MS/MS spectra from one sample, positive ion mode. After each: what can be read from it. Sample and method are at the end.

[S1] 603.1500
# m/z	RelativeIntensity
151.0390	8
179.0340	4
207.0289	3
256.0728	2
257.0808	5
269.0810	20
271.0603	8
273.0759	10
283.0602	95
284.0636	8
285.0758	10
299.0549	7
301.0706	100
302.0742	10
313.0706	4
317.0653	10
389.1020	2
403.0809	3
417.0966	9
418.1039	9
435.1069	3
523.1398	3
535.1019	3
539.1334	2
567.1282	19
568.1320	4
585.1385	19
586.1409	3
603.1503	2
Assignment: Ion formula C32H27O12+; adduct and structure open. Confidence 0.98. RT 5.6 min.

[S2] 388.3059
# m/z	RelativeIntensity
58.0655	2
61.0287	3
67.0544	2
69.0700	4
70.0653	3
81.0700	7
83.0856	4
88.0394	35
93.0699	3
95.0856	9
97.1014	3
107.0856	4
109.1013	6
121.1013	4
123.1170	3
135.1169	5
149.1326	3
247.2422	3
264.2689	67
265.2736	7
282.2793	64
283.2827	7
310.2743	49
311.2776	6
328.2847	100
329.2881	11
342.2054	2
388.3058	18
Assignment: Ion C21H42NO5+, likely [M+H]+ of C21H41NO5; structure open. Confidence 0.80. RT 5.7 min.

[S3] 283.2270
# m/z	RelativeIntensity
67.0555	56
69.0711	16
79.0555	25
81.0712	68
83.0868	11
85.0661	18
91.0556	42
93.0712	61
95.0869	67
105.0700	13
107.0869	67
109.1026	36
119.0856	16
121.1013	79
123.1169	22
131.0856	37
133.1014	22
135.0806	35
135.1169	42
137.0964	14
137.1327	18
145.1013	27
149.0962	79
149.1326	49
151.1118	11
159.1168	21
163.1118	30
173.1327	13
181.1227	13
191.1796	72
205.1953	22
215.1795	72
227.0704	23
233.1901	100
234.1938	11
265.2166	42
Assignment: Ion formula C17H31O3+; adduct and structure open. Confidence 0.99. RT 5.7 min.

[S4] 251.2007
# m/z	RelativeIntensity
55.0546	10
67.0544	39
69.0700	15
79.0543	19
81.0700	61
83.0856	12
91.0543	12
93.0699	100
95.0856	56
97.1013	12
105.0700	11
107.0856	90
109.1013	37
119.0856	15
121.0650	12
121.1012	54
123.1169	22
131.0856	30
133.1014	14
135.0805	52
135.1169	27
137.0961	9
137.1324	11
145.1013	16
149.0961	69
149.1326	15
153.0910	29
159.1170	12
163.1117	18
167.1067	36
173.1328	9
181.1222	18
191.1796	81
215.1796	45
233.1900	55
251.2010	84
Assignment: Ion C16H27O2+, likely [M+H]+ of C16H26O2; structure open. Class: Fatty Acyls. Confidence 0.70. RT 5.7 min.

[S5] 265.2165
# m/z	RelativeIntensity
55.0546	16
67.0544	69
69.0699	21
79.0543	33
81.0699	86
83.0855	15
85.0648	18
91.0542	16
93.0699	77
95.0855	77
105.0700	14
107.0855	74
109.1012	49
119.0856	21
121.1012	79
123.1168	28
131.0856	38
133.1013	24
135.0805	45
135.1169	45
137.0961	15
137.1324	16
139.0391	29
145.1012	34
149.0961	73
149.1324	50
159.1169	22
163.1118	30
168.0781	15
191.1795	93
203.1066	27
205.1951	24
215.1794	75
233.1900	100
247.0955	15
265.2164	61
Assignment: Ion formula C17H29O2+; adduct and structure open. Confidence 1.00. Possibly an in-source product of S3. RT 5.7 min.

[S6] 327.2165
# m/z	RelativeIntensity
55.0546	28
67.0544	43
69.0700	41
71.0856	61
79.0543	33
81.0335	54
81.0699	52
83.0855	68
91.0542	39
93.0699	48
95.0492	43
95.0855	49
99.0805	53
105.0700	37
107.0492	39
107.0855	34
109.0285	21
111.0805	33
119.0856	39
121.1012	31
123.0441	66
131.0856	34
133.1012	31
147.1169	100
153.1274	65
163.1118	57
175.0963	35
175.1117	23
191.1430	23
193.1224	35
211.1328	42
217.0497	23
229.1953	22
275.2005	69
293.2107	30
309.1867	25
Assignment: Best ion formula, uncertain: C18H31O5+. Confidence 0.81. RT 5.7 min.

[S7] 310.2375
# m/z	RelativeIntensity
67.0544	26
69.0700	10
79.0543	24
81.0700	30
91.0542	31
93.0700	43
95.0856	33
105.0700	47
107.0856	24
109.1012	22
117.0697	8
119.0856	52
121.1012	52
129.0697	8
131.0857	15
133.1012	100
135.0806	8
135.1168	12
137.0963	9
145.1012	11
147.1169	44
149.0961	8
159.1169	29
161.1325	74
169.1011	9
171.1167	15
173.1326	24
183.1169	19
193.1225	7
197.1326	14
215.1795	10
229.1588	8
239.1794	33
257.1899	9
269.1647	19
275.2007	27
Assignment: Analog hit: Androsterone | CC12CCC3C(CCC4CC(O)CCC43C)C1CCC2=O | [M+NH4]+ | delta +1.9793 | +O -CH2. Likely C18H28O3, observed as [M+NH4]+. Treat the relationship as a lead only. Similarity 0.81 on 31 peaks. RT 5.7 min.

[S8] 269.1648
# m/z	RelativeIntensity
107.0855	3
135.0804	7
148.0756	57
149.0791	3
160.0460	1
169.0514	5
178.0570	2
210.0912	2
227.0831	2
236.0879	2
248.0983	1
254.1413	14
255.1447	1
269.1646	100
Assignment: [M+H]+ of C17H20N2O. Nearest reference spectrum Michler`s ketone, CN(C)c1ccc(C(=O)c2ccc(N(C)C)cc2)cc1; the fit is partial, so an isomer is as likely. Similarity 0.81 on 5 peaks. RT 5.7 min.

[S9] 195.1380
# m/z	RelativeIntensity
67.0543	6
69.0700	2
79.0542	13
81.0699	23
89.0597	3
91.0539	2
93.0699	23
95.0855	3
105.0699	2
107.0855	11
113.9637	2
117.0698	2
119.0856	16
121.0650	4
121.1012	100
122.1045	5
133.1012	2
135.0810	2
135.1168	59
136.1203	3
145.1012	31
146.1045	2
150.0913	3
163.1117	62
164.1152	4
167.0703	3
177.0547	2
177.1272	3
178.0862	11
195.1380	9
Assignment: Ion formula C12H19O2+; adduct and structure open. Confidence 1.00. RT 6.1 min.

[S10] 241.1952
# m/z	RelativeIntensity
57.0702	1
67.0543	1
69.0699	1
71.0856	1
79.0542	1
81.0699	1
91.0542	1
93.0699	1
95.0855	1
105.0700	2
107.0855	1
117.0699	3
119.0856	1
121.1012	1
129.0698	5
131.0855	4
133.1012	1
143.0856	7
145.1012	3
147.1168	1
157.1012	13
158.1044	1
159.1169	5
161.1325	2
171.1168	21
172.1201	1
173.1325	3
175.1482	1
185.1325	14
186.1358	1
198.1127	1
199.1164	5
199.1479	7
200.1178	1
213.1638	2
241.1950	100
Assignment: Ion formula C18H25+; adduct and structure open. Confidence 1.00. RT 6.1 min.

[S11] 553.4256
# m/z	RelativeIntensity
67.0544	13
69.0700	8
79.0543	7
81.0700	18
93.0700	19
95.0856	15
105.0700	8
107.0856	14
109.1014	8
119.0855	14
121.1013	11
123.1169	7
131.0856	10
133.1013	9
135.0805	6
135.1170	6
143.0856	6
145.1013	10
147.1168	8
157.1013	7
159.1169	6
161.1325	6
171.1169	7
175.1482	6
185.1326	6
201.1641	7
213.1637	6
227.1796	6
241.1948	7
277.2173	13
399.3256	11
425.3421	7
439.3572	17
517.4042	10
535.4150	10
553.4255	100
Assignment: Ion formula C36H57O4+; adduct and structure open. Confidence 0.98. RT 6.1 min.

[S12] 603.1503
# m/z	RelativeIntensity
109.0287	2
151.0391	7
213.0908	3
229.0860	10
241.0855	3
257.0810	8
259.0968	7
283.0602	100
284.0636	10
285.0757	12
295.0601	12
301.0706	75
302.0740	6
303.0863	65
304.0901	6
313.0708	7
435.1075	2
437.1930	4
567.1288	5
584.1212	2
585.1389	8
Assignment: Ion formula C32H27O12+; adduct and structure open. Confidence 0.98. RT 6.2 min.

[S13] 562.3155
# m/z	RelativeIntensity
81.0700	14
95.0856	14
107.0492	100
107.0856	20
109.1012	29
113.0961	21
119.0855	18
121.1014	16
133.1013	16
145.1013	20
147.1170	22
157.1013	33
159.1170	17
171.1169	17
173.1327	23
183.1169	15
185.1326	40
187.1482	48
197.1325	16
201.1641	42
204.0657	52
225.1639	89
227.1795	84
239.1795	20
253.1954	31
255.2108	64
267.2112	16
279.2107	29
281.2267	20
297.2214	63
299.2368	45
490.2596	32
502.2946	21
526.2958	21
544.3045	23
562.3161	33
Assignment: Ion formula C34H44NO6+; adduct and structure open. Another ion of the same compound would help confirm this. Confidence 0.94. RT 6.3 min.

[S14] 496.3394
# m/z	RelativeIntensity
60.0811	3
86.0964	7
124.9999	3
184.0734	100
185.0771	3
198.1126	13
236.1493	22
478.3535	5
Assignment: Ion formula C24H51NO7P+; adduct and structure open. Confidence 1.00. RT 6.3 min.

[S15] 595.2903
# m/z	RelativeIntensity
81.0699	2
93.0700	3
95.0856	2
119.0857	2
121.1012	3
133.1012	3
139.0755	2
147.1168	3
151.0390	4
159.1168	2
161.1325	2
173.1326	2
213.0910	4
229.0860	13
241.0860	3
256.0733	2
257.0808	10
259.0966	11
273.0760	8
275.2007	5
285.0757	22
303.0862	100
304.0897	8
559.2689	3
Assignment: Ion formula C34H43O9+; adduct and structure open. Confidence 0.96. RT 6.4 min.

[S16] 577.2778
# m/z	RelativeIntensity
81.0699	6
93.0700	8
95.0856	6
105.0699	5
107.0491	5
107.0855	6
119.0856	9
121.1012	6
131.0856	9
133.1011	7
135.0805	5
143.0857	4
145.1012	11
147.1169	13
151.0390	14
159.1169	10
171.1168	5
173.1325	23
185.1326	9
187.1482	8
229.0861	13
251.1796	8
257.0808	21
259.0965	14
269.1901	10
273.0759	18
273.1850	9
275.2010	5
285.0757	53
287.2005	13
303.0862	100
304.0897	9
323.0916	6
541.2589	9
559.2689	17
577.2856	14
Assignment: Ion formula C34H41O8+; adduct and structure open. Confidence 0.95. RT 6.4 min.

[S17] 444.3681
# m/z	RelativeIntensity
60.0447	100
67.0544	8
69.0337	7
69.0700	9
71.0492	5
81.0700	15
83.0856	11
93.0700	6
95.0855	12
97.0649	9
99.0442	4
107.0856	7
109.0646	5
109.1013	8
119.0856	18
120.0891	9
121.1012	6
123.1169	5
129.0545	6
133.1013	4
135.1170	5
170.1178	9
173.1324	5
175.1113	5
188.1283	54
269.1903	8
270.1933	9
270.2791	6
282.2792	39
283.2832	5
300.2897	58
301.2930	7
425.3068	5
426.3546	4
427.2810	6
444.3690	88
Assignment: Ion formula C25H50NO5+; adduct and structure open. Confidence 0.94. RT 6.4 min.

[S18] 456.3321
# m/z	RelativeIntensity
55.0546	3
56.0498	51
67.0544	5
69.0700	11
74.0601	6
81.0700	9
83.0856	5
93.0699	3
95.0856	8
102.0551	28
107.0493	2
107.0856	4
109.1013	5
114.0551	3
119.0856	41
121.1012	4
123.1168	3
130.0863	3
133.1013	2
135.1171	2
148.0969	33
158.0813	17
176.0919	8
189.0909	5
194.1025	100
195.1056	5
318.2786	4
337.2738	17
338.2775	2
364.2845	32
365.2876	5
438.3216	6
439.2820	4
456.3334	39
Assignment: Ion C25H46NO6+, likely [M+H]+ of C25H45NO6; structure open. Confidence 0.95. RT 6.4 min.

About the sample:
Organism or sample type: Alternaria
Acquired on: Q Exactive
Method: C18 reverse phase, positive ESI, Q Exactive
Material: fungal culture extract
Extract: ethyl acetate
Time: 3 weeks
Title: Chemical and Genetic Fungal Diversity
Tags: LCMS, ALTERNARIA
